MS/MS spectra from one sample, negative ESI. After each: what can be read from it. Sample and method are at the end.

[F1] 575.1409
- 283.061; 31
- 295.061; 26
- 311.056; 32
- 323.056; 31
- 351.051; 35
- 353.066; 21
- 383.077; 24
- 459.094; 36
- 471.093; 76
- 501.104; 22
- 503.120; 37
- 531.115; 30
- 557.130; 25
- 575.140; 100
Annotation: Ion formula C27H27O14-; adduct and structure open. Class: Flavonoids. Estimated probability 1.00. CE 27.5.
Peak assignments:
- 283.061 C16H11O5-
- 295.061 C17H11O5-
- 311.056 C17H11O6-
- 351.051 C19H11O7-
- 383.077 C20H15O8- (loss of C7H12O6)
- 459.094 C22H19O11- (loss of C5H8O3)
- 471.093 C23H19O11- (loss of C4H8O3)
- 501.104 C24H21O12- (loss of C3H6O2)
- 503.120 C24H23O12- (loss of C3H4O2)
- 531.115 C25H23O13- (loss of C2H4O)
- 557.130 C27H25O13- (loss of H2O)
- 575.140 C27H27O14- (precursor)

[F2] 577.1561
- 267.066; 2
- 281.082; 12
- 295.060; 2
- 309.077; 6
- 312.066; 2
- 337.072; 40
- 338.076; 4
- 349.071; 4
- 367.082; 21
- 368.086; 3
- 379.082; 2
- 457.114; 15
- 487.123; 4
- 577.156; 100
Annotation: Level 2: 5,7-dihydroxy-2-phenyl-6,8-bis[3,4,5-trihydroxy-6-(hydroxymethyl)oxan-2-yl]chromen-4-one | C27H30O14 | [M-H]- | O=c1cc(-c2ccccc2)oc2c(C3OC(CO)C(O)C(O)C3O)c(O)c(C3OC(CO)C(O)C(O)C3O)c(O)c12. Compound class: Phenylpropanoids and polyketides / Flavonoids. CE 27.5.
Peak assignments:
- 267.066 C16H11O4-
- 281.082 C17H13O4-
- 309.077 C18H13O5-
- 337.072 C19H13O6-
- 367.082 C20H15O7-
- 457.114 C23H21O10- (loss of C4H8O4)
- 577.156 C27H29O14- (precursor)

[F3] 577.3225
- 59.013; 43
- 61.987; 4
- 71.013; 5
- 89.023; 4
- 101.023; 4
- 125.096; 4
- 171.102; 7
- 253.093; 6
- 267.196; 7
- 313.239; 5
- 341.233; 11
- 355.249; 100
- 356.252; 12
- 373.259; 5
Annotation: Ion formula C28H49O12-; adduct and structure open. Estimated probability 0.98. CE 27.5.
Peak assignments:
- 253.093 C9H17O8-
- 313.239 C18H33O4-
- 355.249 C20H35O5-

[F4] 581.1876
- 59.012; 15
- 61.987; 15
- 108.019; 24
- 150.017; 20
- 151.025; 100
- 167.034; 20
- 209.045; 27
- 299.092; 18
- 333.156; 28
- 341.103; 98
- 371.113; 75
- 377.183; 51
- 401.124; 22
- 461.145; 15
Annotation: Ion formula C27H33O14-; adduct and structure open. Class: Linear 1,3-diarylpropanoids. Estimated probability 1.00. CE 27.5.
Peak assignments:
- 151.025 C4H7O6-
- 299.092 C17H15O5-
- 333.156 C15H25O8-
- 371.113 C20H19O7-
- 401.124 C21H21O8- (loss of C6H12O6)
- 461.145 C23H25O10- (loss of C4H8O4)

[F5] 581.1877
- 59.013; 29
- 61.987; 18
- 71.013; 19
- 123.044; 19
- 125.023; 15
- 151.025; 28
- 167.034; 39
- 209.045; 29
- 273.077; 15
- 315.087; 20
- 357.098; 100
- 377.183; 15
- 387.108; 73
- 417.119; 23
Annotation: Ion formula C27H33O14-; adduct and structure open. Estimated probability 0.97. CE 27.5.
Peak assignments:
- 151.025 C4H7O6-
- 209.045 C10H9O5-
- 273.077 C15H13O5-
- 315.087 C17H15O6-
- 357.098 C19H17O7-
- 387.108 C20H19O8- (loss of C7H14O6)

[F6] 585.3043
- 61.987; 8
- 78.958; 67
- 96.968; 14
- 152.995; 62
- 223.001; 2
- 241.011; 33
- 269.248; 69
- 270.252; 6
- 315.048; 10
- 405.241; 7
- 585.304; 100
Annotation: [M-H]- of LPI 17:0, C26H51O12P (rule-based lipid annotation). CE 27.5.
Peak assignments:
- 241.011 C6H10O8P-
- 269.248 C17H33O2-
- 315.048 C9H16O10P-
- 405.241 C20H38O6P- (loss of C6H12O6)
- 585.304 C26H50O12P- (precursor)

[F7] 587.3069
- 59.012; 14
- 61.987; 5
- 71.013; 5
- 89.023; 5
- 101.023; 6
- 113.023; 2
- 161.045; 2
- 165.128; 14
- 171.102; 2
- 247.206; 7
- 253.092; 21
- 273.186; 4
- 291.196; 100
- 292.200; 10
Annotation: Ion formula C29H47O12-; adduct and structure open. Class: Fatty Acyls. Estimated probability 0.95. CE 27.5.
Peak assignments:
- 247.206 C17H27O-
- 253.092 C9H17O8-
- 273.186 C18H25O2-
- 291.196 C18H27O3-
Chance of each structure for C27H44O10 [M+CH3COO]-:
- CCC=CCC1C(=O)C=CC1CCCCCCCC(=O)OCC(O)COC1OC(CO)C(O)C(O)C1O (0.14)
- other (0.86)

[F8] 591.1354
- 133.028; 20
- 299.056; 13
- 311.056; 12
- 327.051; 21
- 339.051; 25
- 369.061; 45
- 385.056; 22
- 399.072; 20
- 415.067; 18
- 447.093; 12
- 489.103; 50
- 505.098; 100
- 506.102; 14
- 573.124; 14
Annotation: Ion formula C27H27O15-; adduct and structure open. Estimated probability 1.00. CE 27.5.
Peak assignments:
- 311.056 C17H11O6-
- 399.072 C20H15O9- (loss of C7H12O6)
- 415.067 C20H15O10- (loss of C7H12O5)
- 489.103 C23H21O12- (loss of C4H6O3)
- 505.098 C23H21O13- (loss of C4H6O2)

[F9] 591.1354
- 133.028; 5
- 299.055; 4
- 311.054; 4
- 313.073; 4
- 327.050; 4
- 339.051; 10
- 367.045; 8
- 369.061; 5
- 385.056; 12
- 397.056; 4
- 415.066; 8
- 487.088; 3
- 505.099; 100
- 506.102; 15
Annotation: Ion formula C27H27O15-; adduct and structure open. Estimated probability 1.00. CE 27.5.
Peak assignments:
- 339.051 C18H11O7-
- 369.061 C19H13O8-
- 397.056 C20H13O9- (loss of C7H14O6)
- 505.099 C23H21O13- (loss of C4H6O2)

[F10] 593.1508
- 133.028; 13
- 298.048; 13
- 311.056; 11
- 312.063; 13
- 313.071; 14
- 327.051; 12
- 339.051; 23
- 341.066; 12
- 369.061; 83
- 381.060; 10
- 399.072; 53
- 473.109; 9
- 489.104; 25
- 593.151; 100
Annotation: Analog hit: Isoviolanthin | CC1OC(c2c(O)c(C3OC(CO)C(O)C(O)C3O)c3oc(-c4ccc(O)cc4)cc(=O)c3c2O)C(O)C(O)C1O | [M-H]- | delta +15.9949 | +O. That gives C27H30O15 ([M-H]-). Suggests an extra oxygen (hydroxylated or oxidized form). The formula is firmer than the structure. CE 27.5.
Peak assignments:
- 298.048 C16H10O6-•
- 311.056 C17H11O6-
- 327.051 C17H11O7-
- 339.051 C18H11O7-
- 369.061 C19H13O8-
- 399.072 C20H15O9- (loss of C7H14O6)
- 473.109 C23H21O11- (loss of C4H8O4)
- 489.104 C23H21O12- (loss of C4H8O3)
- 593.151 C27H29O15- (precursor)

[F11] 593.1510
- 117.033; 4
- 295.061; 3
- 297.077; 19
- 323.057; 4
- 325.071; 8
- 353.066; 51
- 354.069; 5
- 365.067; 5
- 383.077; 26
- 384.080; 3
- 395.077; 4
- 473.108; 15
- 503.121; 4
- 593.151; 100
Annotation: Level 2: Vicenin 2 | C27H30O15 | [M-H]- | O=c1cc(-c2ccc(O)cc2)oc2c(C3OC(CO)C(O)C(O)C3O)c(O)c(C3OC(CO)C(O)C(O)C3O)c(O)c12. Compound class: Flavonoids. CE 27.5.
Peak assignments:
- 295.061 C17H11O5-
- 297.077 C17H13O5-
- 323.057 C18H11O6-
- 353.066 C19H13O7-
- 365.067 C20H13O7-
- 383.077 C20H15O8-
- 503.121 C24H23O12- (loss of C3H6O3)
- 593.151 C27H29O15- (precursor)

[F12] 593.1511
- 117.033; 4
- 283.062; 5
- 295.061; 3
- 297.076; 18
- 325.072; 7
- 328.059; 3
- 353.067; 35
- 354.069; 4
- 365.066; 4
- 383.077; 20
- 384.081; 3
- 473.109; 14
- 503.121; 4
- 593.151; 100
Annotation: C27H30O15, seen as [M-H]-. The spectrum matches Vicenin 2, O=c1cc(-c2ccc(O)cc2)oc2c(C3OC(CO)C(O)C(O)C3O)c(O)c(C3OC(CO)C(O)C(O)C3O)c(O)c12 (MSI level 2). Compound class: Flavonoids. CE 27.5.
Peak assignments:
- 283.062 C16H11O5-
- 297.076 C17H13O5-
- 325.072 C18H13O6-
- 353.067 C19H13O7-
- 383.077 C20H15O8-
- 473.109 C23H21O11- (loss of C4H8O4)
- 503.121 C24H23O12- (loss of C3H6O3)
- 593.151 C27H29O15- (precursor)

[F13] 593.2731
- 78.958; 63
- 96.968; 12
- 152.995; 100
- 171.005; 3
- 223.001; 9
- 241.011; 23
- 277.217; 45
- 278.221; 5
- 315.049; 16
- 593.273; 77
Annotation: lysophosphatidylinositol; LPI 18:3; C27H47O12P; [M-H]-. CE 27.5.
Peak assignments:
- 223.001 C6H8O7P-
- 241.011 C6H10O8P-
- 277.217 C18H29O2-
- 315.049 C9H16O10P-
- 593.273 C27H46O12P- (precursor)

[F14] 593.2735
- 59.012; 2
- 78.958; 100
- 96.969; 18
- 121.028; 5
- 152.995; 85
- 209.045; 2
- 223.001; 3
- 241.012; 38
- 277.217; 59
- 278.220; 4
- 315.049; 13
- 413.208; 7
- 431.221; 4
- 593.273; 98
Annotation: Fragments are those of a lysophosphatidylinositol. Mass fits LPI 18:3, C27H47O12P, as [M-H]-. The chain is known only by its carbons and double bonds. CE 27.5.
Peak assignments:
- 241.012 C6H10O8P-
- 277.217 C18H29O2-
- 315.049 C9H16O10P-
- 593.273 C27H46O12P- (precursor)

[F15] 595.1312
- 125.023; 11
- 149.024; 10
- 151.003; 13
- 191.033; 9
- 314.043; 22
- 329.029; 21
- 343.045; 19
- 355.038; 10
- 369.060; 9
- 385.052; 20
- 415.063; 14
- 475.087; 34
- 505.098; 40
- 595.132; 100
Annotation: Formula only (level 4): C26H19F3N8O6, [M-H]-. CE 27.5.
Peak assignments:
- 125.023 C4H3N3O2-•
- 595.132 C26H18F3N8O6- (precursor)

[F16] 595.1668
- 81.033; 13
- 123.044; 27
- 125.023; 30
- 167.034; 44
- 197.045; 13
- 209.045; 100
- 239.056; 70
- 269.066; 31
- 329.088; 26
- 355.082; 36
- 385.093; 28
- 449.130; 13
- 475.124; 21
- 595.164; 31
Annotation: Ion C27H31O15-, likely [M-H]- of C27H32O15; structure open. Estimated probability 0.98. CE 27.5.
Peak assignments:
- 209.045 C10H9O5-
- 239.056 C11H11O6-
- 269.066 C12H13O7-
- 329.088 C14H17O9-
- 355.082 C19H15O7-
- 385.093 C20H17O8-
- 475.124 C23H23O11- (loss of C4H8O4)
- 595.164 C27H31O15- (precursor)

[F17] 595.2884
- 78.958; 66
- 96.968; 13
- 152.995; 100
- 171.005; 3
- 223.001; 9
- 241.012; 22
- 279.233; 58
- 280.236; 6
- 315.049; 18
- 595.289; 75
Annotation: LPI 18:2, C27H49O12P, [M-H]-; lysophosphatidylinositol by its class-specific fragments. CE 27.5.
Peak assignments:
- 223.001 C6H8O7P-
- 241.012 C6H10O8P-
- 279.233 C18H31O2-
- 315.049 C9H16O10P-
- 595.289 C27H48O12P- (precursor)

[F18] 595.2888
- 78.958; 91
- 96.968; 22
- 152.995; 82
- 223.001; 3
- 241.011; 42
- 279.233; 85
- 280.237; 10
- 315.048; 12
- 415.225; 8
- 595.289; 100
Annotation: Lipid: LPI 18:2 (C27H49O12P, [M-H]-). CE 27.5.
Peak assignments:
- 241.011 C6H10O8P-
- 279.233 C18H31O2-
- 315.048 C9H16O10P-
- 595.289 C27H48O12P- (precursor)

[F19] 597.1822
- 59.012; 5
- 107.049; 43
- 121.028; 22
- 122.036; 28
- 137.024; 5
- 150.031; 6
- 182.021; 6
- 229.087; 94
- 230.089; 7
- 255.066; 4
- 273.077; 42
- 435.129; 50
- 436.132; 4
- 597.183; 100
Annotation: Ion C27H33O15-, likely [M-H]- of C27H34O15; structure open. Class: Stilbenes. Estimated probability 0.99. CE 27.5.
Peak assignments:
- 137.024 C7H5O3-
- 229.087 C14H13O3-
- 255.066 C15H11O4-
- 273.077 C15H13O5-
- 435.129 C21H23O10- (loss of C6H10O5)
- 597.183 C27H33O15- (precursor)

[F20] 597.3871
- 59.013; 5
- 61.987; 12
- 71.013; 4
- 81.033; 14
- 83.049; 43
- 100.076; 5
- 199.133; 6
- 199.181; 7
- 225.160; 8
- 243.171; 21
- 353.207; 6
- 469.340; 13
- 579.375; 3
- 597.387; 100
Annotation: Ion formula C30H53N4O8-; adduct and structure open. Class: Fatty Acyls. Estimated probability 1.00. CE 27.5.
Peak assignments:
- 81.033 C3H3N3-•
- 199.181 C11H23N2O-
- 243.171 C12H23N2O3-
- 469.340 C24H45N4O5- (loss of C6H8O3)
- 597.387 C30H53N4O8- (precursor)

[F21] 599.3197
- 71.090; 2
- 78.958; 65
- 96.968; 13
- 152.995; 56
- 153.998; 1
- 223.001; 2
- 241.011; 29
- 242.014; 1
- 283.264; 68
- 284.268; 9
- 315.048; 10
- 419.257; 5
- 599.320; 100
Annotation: lysophosphatidylinositol; LPI 18:0; C27H53O12P; [M-H]-. The spectrum gives chain length, not branching or attachment site. CE 27.5.
Peak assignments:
- 241.011 C6H10O8P-
- 283.264 C18H35O2-
- 419.257 C21H40O6P- (loss of C6H12O6)
- 599.320 C27H52O12P- (precursor)

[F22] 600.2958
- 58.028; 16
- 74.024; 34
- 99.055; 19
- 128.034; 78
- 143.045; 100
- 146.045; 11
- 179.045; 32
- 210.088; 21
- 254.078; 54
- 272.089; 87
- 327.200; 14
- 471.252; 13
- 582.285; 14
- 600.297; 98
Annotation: Formula only (level 4): C29H40FN7O6, [M-H]-. CE 27.5.
Peak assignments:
- 254.078 C10H12N3O5-
- 582.285 C29H37FN7O5- (loss of H2O)
- 600.297 C29H39FN7O6- (precursor)

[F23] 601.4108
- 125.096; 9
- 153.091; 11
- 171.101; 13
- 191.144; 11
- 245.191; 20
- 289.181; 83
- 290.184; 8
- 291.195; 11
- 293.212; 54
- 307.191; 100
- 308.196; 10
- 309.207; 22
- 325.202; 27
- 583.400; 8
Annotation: Ion formula C36H57O7-; adduct and structure open. Estimated probability 0.96. CE 27.5.
Peak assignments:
- 245.191 C17H25O-
- 289.181 C18H25O3-
- 293.212 C18H29O3-
- 307.191 C18H27O4-
- 309.207 C18H29O4-
- 583.400 C36H55O6- (loss of H2O)

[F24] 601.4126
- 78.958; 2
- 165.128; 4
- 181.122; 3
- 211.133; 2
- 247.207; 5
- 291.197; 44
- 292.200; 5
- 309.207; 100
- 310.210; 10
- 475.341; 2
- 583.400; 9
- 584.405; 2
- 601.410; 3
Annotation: Ion formula C36H57O7-; adduct and structure open. Estimated probability 0.94. CE 27.5.
Peak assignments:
- 247.207 C17H27O-
- 291.197 C18H27O3-
- 309.207 C18H29O4-
- 601.410 C36H57O7- (precursor)

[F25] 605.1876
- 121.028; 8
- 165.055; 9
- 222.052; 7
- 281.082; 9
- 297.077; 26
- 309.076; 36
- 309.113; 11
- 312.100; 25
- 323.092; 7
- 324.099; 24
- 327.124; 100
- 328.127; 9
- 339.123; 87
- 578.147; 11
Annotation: Ion C29H33O14-, likely [M-H]- of C29H34O14; structure open. Estimated probability 0.95. CE 27.5.
Peak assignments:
- 281.082 C17H13O4-
- 297.077 C17H13O5-
- 309.113 C19H17O4-
- 312.100 C18H16O5-•
- 327.124 C19H19O5-
- 339.123 C20H19O5-

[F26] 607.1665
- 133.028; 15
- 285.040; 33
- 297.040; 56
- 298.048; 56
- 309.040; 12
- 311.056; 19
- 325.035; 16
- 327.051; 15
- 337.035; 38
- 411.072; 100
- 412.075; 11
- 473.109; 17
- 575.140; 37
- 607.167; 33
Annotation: Ion C28H31O15-, likely [M-H]- of C28H32O15; structure open. Class: Flavonoids. Estimated probability 1.00. CE 27.5.
Peak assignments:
- 285.040 C15H9O6-
- 297.040 C16H9O6-
- 309.040 C17H9O6-
- 325.035 C17H9O7-
- 411.072 C21H15O9- (loss of C7H16O6)
- 473.109 C23H21O11- (loss of C5H10O4)
- 575.140 C27H27O14- (loss of CH4O)
- 607.167 C28H31O15- (precursor)

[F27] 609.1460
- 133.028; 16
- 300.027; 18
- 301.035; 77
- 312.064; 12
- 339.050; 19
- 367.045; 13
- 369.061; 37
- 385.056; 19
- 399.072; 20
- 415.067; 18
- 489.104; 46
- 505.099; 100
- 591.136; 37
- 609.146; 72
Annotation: Ion C27H29O16-, likely [M-H]- of C27H30O16; structure open. Estimated probability 0.98. CE 27.5.
Peak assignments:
- 301.035 C15H9O7-
- 312.064 C17H12O6-•
- 399.072 C20H15O9-
- 415.067 C20H15O10- (loss of C7H14O6)
- 489.104 C23H21O12- (loss of C4H8O4)
- 505.099 C23H21O13- (loss of C4H8O3)
- 591.136 C27H27O15- (loss of H2O)
- 609.146 C27H29O16- (precursor)

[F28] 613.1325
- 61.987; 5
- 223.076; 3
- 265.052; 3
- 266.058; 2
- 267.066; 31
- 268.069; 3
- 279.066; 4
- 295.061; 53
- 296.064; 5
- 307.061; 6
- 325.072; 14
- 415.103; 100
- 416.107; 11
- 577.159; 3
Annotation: Ion C27H30ClO14-, likely [M+Cl]- of C27H30O14; structure open. Estimated probability 0.99. CE 27.5.
Peak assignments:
- 267.066 C16H11O4-
- 295.061 C17H11O5-
- 307.061 C18H11O5-
- 325.072 C18H13O6-
Chance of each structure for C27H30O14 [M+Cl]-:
- O=c1cc(-c2ccccc2)oc2c(C3OC(CO)C(O)C(O)C3O)c(OC3OC(CO)C(O)C(O)C3O)cc(O)c12 (0.23)
- O=c1cc(-c2ccccc2)oc2cc(OC3OC(CO)C(O)C(O)C3O)c(C3OC(CO)C(O)C(O)C3O)c(O)c12 (in silico) (0.08)
- other (0.69)

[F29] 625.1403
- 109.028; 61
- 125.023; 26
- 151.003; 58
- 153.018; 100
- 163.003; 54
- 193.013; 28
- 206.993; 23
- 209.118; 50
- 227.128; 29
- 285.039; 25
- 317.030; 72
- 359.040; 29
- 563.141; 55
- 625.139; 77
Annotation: Ion C27H20F3N8O7-; neutral C27H21F3N8O7, RDBE 20; structure open. CE 27.5.
Peak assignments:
- 109.028 C4H3N3O-•
- 125.023 C4H3N3O2-•
- 153.018 C5H3N3O3-•
- 563.141 C26H18F3N8O4- (loss of CH2O3)
- 625.139 C27H20F3N8O7- (precursor)

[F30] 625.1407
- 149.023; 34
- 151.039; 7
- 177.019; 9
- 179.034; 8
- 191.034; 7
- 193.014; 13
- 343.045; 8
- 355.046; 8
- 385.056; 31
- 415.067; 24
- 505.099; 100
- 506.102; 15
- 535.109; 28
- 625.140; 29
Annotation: Ion C27H29O17-, likely [M-H]- of C27H30O17; structure open. Estimated probability 0.97. CE 27.5.
Peak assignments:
- 355.046 C18H11O8-
- 385.056 C19H13O9-
- 415.067 C20H15O10-
- 505.099 C23H21O13- (loss of C4H8O4)
- 535.109 C24H23O14- (loss of C3H6O3)
- 625.140 C27H29O17- (precursor)

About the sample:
Source given for the study: Passiflora edulis
Acquired on: Q Exactive
Dataset: Reference metabolome of Passiflora edulis, several tissues, redundant spectra removed
